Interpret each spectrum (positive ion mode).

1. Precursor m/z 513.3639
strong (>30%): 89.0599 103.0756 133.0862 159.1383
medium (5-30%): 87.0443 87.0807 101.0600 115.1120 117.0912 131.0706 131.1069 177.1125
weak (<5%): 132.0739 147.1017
The ion is C25H53O10+. Class: Organooxygen compounds. Retention time: 8.1 min.
Fragment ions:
- 87.0443 = C4H7O2+
- 87.0807 = C5H11O+
- 89.0599 = C4H9O2+
- 101.0600 = C5H9O2+
- 103.0756 = C5H11O2+
- 115.1120 = C7H15O+
- 117.0912 = C6H13O2+
- 131.0706 = C6H11O3+
- 131.1069 = C7H15O2+
- 147.1017 = C7H15O3+
- 159.1383 = C9H19O2+
- 177.1125 = C8H17O4+

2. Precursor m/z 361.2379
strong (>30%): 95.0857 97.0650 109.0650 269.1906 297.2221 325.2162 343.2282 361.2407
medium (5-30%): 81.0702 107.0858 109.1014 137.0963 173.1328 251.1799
C22H32O4, [M+H]+: Resocortol or an isomer (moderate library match). CCC(=O)C1(O)CCC2C3CC=C4CC(=O)CCC4(C)C3C(O)CC21C. Compound class: Lipids and lipid-like molecules / Steroids and steroid derivatives. Retention time: 8.2 min.
Fragment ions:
- 81.0702 = C6H9+
- 95.0857 = C7H11+
- 97.0650 = C6H9O+
- 107.0858 = C8H11+
- 109.0650 = C7H9O+
- 173.1328 = C13H17+ (loss of C9H16O4)
- 251.1799 = C19H23+ (loss of C3H10O4)
- 269.1906 = C19H25O+ (loss of C3H8O3)
- 297.2221 = C21H29O+ (loss of CH2O2 + H2O)
- 325.2162 = C22H29O2+ (loss of 2 H2O)
- 343.2282 = C22H31O3+ (loss of H2O)
- 361.2407 = precursor

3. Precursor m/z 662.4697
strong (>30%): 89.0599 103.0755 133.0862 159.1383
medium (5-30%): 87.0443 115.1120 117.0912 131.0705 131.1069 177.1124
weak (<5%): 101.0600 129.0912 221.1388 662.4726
Ion C31H68NO13+, likely [M+NH4]+ of C31H64O13; structure open. Class: Organooxygen compounds. Retention time: 8.2 min.
Fragment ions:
- 87.0443 = C4H7O2+
- 89.0599 = C4H9O2+
- 101.0600 = C5H9O2+
- 103.0755 = C5H11O2+
- 115.1120 = C7H15O+
- 117.0912 = C6H13O2+
- 129.0912 = C7H13O2+
- 131.0705 = C6H11O3+
- 131.1069 = C7H15O2+
- 159.1383 = C9H19O2+
- 177.1124 = C8H17O4+
- 221.1388 = C10H21O5+
- 662.4726 = precursor

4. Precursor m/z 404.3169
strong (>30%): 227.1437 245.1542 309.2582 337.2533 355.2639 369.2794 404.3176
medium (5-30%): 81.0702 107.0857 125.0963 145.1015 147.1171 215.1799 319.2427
The ion is C25H42NO3+. Class: Steroids and steroid derivatives. Retention time: 8.2 min.
Fragment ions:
- 81.0702 = C6H9+
- 107.0857 = C8H11+
- 125.0963 = C8H13O+
- 145.1015 = C11H13+
- 147.1171 = C11H15+
- 215.1799 = C16H23+ (loss of C9H19NO3)
- 245.1542 = C16H21O2+ (loss of C9H21NO)
- 309.2582 = C23H33+ (loss of C2H9NO3)
- 319.2427 = C24H31+ (loss of CH11NO3)
- 337.2533 = C24H33O+ (loss of CH9NO2)
- 355.2639 = C24H35O2+ (loss of CH7NO)
- 369.2794 = C25H37O2+ (loss of H2O + NH3)
- 404.3176 = precursor

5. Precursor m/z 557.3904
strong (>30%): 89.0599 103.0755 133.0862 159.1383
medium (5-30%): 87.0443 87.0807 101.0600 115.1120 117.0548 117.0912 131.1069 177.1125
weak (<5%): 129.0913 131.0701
The ion is C27H57O11+. Class: Organooxygen compounds. Retention time: 8.2 min.
Fragment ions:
- 87.0443 = C4H7O2+
- 87.0807 = C5H11O+
- 89.0599 = C4H9O2+
- 101.0600 = C5H9O2+
- 103.0755 = C5H11O2+
- 115.1120 = C7H15O+
- 117.0548 = C5H9O3+
- 117.0912 = C6H13O2+
- 129.0913 = C7H13O2+
- 131.0701 = C6H11O3+
- 131.1069 = C7H15O2+
- 159.1383 = C9H19O2+
- 177.1125 = C8H17O4+

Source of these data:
Source given for the study: environmental samples
Mass spectrometer: Q Exactive
Material: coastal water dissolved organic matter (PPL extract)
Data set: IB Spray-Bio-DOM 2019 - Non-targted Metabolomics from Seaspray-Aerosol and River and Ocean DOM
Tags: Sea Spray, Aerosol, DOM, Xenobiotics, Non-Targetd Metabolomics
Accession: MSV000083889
